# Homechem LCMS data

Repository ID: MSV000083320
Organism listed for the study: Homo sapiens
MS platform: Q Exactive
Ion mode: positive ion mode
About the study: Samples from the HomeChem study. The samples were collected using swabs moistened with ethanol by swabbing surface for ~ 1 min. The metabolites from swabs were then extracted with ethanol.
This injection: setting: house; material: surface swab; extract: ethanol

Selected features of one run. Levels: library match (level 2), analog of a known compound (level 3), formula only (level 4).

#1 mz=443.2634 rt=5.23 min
#1 (83.086, 25) (C6H11+)
#2 (97.101, 94) (C7H13+)
#3 (107.085, 40) (C8H11+)
#4 (125.096, 100) (C8H13O+)
#5 (135.080, 20) (C9H11O+)
#6 (153.091, 16) (C9H13O2+)
#7 (189.112, 26) (C9H17O4+)
#8 (217.143, 18) (C11H21O4+)
#9 (227.128, 30) (C12H19O4+)
#10 (443.264, 41) (C23H39O8+ precursor)
The ion is C23H39O8+. Estimated probability 0.94.

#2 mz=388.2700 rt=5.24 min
#1 (81.070, 9) (C6H9+)
#2 (83.086, 10) (C6H11+)
#3 (91.054, 31) (C7H7+)
#4 (93.070, 100) (C7H9+)
#5 (95.049, 13) (C6H7O+)
#6 (95.086, 8) (C7H11+)
#7 (97.101, 7) (C7H13+)
#8 (111.081, 15) (C7H11O+)
#9 (125.096, 19) (C8H13O+)
#10 (126.100, 9)
The ion is C20H38NO6+. Estimated probability 0.91.

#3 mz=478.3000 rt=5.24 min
#1 (97.101, 48) (C7H13+)
#2 (107.086, 24) (C8H11+)
#3 (125.096, 74) (C8H13O+)
#4 (171.101, 17) (C9H15O3+)
#5 (189.112, 39) (C9H17O4+)
#6 (217.144, 27) (C11H21O4+)
#7 (227.128, 100) (C12H19O4+)
#8 (245.139, 33) (C12H21O5+)
#9 (273.170, 22) (C14H25O5+)
#10 (443.264, 68) (C23H39O8+)
Likely formula C23H40O9 ([M+NH4]+, ion C23H44NO9+). Class: Glycerolipids. Estimated probability 0.97.
Structure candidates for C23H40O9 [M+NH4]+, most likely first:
CCOC(=O)CCCCCCCC(=O)OCC(O)COC(=O)CCCCCCCC(=O)O (in silico) 8%
CCOC(=O)CCCCCCCC(=O)OCC(CO)OC(=O)CCCCCCCC(=O)O (in silico) 6%
CCOC(=O)CCCCCCCC(=O)OC(CO)COC(=O)CCCCCCCC(=O)O (in silico) 3%
none of these 83%

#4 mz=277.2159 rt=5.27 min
#1 (79.054, 24) (C6H7+)
#2 (81.070, 27) (C6H9+)
#3 (93.070, 51) (C7H9+)
#4 (95.085, 26) (C7H11+)
#5 (107.085, 33) (C8H11+)
#6 (119.085, 18) (C9H11+)
#7 (121.101, 27) (C9H13+)
#8 (133.101, 19) (C10H13+)
#9 (135.117, 25) (C10H15+)
#10 (277.216, 100) (C18H29O2+ precursor)
The ion is C18H29O2+. Estimated probability 1.00.

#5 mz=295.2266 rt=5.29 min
#1 (79.054, 33) (C6H7+)
#2 (81.070, 63) (C6H9+)
#3 (93.070, 57) (C7H9+)
#4 (95.086, 49) (C7H11+)
#5 (107.085, 39) (C8H11+)
#6 (109.101, 33) (C8H13+)
#7 (121.101, 33) (C9H13+)
#8 (179.143, 42) (C12H19O+)
#9 (277.216, 83) (C18H29O2+)
#10 (295.227, 100) (C18H31O3+ precursor)
The ion is C18H31O3+. Estimated probability 1.00.

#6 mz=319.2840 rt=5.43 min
#1 (85.101, 18) (C6H13+)
#2 (89.060, 100)
#3 (107.070, 4) (C4H11O3+)
#4 (133.086, 14)
#5 (151.096, 18) (C6H15O4+)
C18H38O4, seen as [M+H]+. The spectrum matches Triethylene Glycol Monododecyl Ether, CCCCCCCCCCCCOCCOCCOCCO (MSI level 2). The spectrum does not place double bonds or branches.

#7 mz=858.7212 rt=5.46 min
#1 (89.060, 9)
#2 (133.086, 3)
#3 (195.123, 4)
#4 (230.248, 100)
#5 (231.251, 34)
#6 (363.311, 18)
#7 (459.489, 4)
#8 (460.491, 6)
Unassigned.

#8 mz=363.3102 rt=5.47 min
#1 (85.101, 17) (C6H13+)
#2 (89.060, 100)
#3 (97.101, 2)
#4 (107.070, 4)
#5 (133.086, 25)
#6 (151.096, 4)
#7 (177.112, 4)
#8 (195.123, 10) (C8H19O5+)
#9 (363.310, 5) (C20H43O5+ precursor)
The ion is C20H43O5+. Estimated probability 1.00.
